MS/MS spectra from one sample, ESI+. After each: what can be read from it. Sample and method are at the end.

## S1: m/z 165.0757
- 57.0341;0.236 [C3H5O+]
- 61.0288;0.225 [C2H5O2+]
- 62.9821;0.600
- 69.0338;1.000 [C4H5O+]
- 83.0493;0.425 [C5H7O+]
- 85.0285;0.411 [C4H5O2+]
- 99.0441;0.223 [C5H7O2+]
- 111.0439;0.309 [C6H7O2+]
- 123.0441;0.311
- 165.0779;0.404
Interpretation: Ion formula C6H13O5+; adduct and structure open. Confidence 1.00. tR 0.4 min.
Chance of each structure: Mannitol, OCC(O)C(O)C(O)C(O)CO as [M+H-H2O]+, p=0.30; 1,5-anhydro-glucitol, OCC1OCC(O)C(O)C1O as [M+H]+, p=0.08; 2-(hydroxymethyl)pentane-1,2,3,4,5-pentol, OCC(O)C(O)C(O)(CO)CO as [M+H-H2O]+, p=0.04; OCC(O)C(O)C(O)CC(O)O as [M+H-H2O]+ (in silico), p=0.03; something else, p=0.55

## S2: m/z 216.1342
- 57.0703;0.029
- 60.0561;0.151
- 76.0759;0.505 [C3H10NO+]
- 84.0809;0.025
- 85.0648;0.058 [C5H9O+]
- 116.1070;1.000 [C6H14NO+]
- 123.1167;0.050
- 160.1335;0.029
- 198.1238;0.029
- 216.1353;0.155 [C9H18N3O3+ precursor]
Interpretation: Ion formula C9H18N3O3+; adduct and structure open. Confidence 0.95. tR 0.5 min.

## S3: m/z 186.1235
- 60.0561;1.000
- 62.0604;0.068
- 79.0544;0.062 [C6H7+]
- 81.0700;0.116 [C6H9+]
- 98.0350;0.089 [C3H4N3O+]
- 98.0963;0.134 [C6H12N+]
- 126.0913;0.181 [C7H12NO+]
- 127.0751;0.113 [C7H11O2+]
- 168.1131;0.276 [C8H14N3O+]
- 186.1238;0.765 [C8H16N3O2+ precursor]
Interpretation: Ion C8H16N3O2+, likely [M+H]+ of C8H15N3O2; structure open. Confidence 0.86. tR 0.6 min.

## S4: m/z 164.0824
- 61.0400;0.089
- 105.0335;1.000 [C7H5O+]
- 106.0368;0.245
- 122.0597;0.059 [C7H8NO+]
- 123.0802;0.021
- 164.0813;0.163 [C8H10N3O+ precursor]
Interpretation: Ion C8H10N3O+, likely [M+H]+ of C8H9N3O; structure open. Confidence 0.97. tR 1.2 min.
Chance of each structure for C8H9N3O [M+H]+: N-(diaminomethylidene)benzamide, NC(N)=NC(=O)c1ccccc1, p=0.48; something else, p=0.52

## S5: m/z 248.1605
- 60.0560;0.165
- 98.0347;0.095 [C3H4N3O+]
- 100.0504;0.545 [C3H6N3O+]
- 112.0504;0.493 [C4H6N3O+]
- 113.0343;0.390 [C4H5N2O2+]
- 130.0609;1.000 [C4H8N3O2+]
- 194.1290;0.083 [C10H16N3O+]
- 204.1486;0.103
- 230.1501;0.485 [C10H20N3O3+]
- 248.1608;0.339 [C10H22N3O4+ precursor]
Interpretation: Ion C10H22N3O4+, likely [M+H]+ of C10H21N3O4; structure open. Confidence 0.91. tR 1.5 min.

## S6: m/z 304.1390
- 60.0561;0.117
- 71.0859;0.107 [C5H11+]
- 99.0803;0.105 [C6H11O+]
- 126.0185;0.173 [C5H4NO3+]
- 130.0135;0.096 [C4H4NO4+]
- 144.0291;0.903 [C5H6NO4+]
- 160.0604;0.222 [C6H10NO4+]
- 172.0240;0.839 [C6H6NO5+]
- 190.0345;1.000 [C6H8NO6+]
- 258.1339;0.168 [C12H20NO5+]
Interpretation: Best ion formula, uncertain: C13H22NO7+. Confidence 0.51. tR 1.6 min.

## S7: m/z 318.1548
- 68.0498;0.139 [C4H6N+]
- 84.0445;0.251 [C4H6NO+]
- 112.0390;0.200 [C5H6NO2+]
- 114.0548;0.221 [C5H8NO2+]
- 128.0706;0.116 [C6H10NO2+]
- 156.0654;0.342 [C7H10NO3+]
- 158.0447;1.000 [C6H8NO4+]
- 186.0398;0.649 [C7H8NO5+]
- 204.0503;0.773 [C7H10NO6+]
- 272.1494;0.145 [C13H22NO5+]
Interpretation: Ion C14H24NO7+, likely [M+H]+ of C14H23NO7; structure open. Confidence 0.98. tR 1.7 min.

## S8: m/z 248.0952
- 67.0546;0.139 [C5H7+]
- 79.0544;0.177 [C6H7+]
- 107.0855;0.762 [C8H11+]
- 127.0215;0.224 [C6H7OS+]
- 135.0802;0.345 [C9H11O+]
- 141.0733;0.985 [C8H13S+]
- 153.0912;0.241 [C9H13O2+]
- 169.0681;1.000 [C9H13OS+]
- 187.0786;0.406 [C9H15O2S+]
- 225.0430;0.210
Interpretation: Ion C10H18NO4S+, likely [M+H]+ of C10H17NO4S; structure open. Confidence 0.94. tR 1.9 min.

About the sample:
Source given for the study: environmental samples
Acquired on: Q Exactive
Method: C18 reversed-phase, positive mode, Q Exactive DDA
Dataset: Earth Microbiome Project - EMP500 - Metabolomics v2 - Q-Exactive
